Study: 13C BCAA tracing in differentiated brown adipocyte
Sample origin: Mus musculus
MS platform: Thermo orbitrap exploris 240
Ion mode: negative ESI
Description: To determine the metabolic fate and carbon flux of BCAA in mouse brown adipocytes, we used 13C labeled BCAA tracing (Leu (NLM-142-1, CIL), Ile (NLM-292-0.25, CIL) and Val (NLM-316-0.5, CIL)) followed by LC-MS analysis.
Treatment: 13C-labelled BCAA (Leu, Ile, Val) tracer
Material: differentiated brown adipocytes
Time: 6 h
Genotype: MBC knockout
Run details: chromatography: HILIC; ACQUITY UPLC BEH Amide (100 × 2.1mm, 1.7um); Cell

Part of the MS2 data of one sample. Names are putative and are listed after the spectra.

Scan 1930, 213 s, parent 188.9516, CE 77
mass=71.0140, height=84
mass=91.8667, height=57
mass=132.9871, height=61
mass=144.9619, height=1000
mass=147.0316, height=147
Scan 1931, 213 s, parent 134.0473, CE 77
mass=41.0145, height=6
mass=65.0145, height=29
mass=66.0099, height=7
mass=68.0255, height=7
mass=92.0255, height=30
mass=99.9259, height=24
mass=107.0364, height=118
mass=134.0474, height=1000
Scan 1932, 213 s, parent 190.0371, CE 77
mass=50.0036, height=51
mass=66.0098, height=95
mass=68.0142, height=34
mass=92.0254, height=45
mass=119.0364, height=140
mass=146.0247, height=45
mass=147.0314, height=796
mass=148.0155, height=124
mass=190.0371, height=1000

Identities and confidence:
1930 (188.9516): Ion C7H3Cl2O2-, likely [M-H]- of C7H4Cl2O2; structure open. Class: Benzene and substituted derivatives.
Ranked candidates for C7H4Cl2O2 [M-H]-: 38% 2,4-Dichlorobenzoic acid, O=C(O)c1ccc(Cl)cc1Cl | 12% 2,6-dichlorobenzoic acid, O=C(O)c1c(Cl)cccc1Cl | 7% 2,5-dichlorobenzoic acid, O=C(O)c1cc(Cl)ccc1Cl | 6% 3,4-dichlorobenzoic acid, O=C(O)c1ccc(Cl)c(Cl)c1 | 4% 2,3-dichlorobenzoic acid, O=C(O)c1cccc(Cl)c1Cl | 33% not listed
Peaks: 144.9619 C6H3Cl2- | 71.0140 C3H3O2-
1931 (134.0473): [M-H]- of Adenine (C5H5N5); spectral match. Nc1ncnc2nc[nH]c12.
Peaks: 134.0474 precursor | 107.0364 C4H3N4- | 92.0255 C4H2N3- | 65.0145 C3HN2-
1932 (190.0371): Ion C7H4N5O2-, likely [M-H]- of C7H5N5O2; structure open.
Ranked candidates for C7H5N5O2 [M-H]-: 35% 2-amino-4-oxo-1H-pteridine-6-carbaldehyde, Nc1nc(=O)c2nc(C=O)cnc2[nH]1 | 9% 7-amino-8H-pyrazino[2,3-e][1,3]diazepine-5,9-dione, Nc1nc(=O)c2nccnc2c(=O)[nH]1 | 4% ADG, NC(=O)C1=C2C(=O)N=C(N)N=C2N=C1 | 4% 2-amino-7-methylpteridine-4,6-dione, CC1=NC2=NC(N)=NC(=O)C2=NC1=O | 48% not listed
Peaks: 190.0371 precursor | 119.0364 C5H3N4- | 92.0254 C4H2N3- | 68.0142 C3H2NO- | 50.0036 C3N-
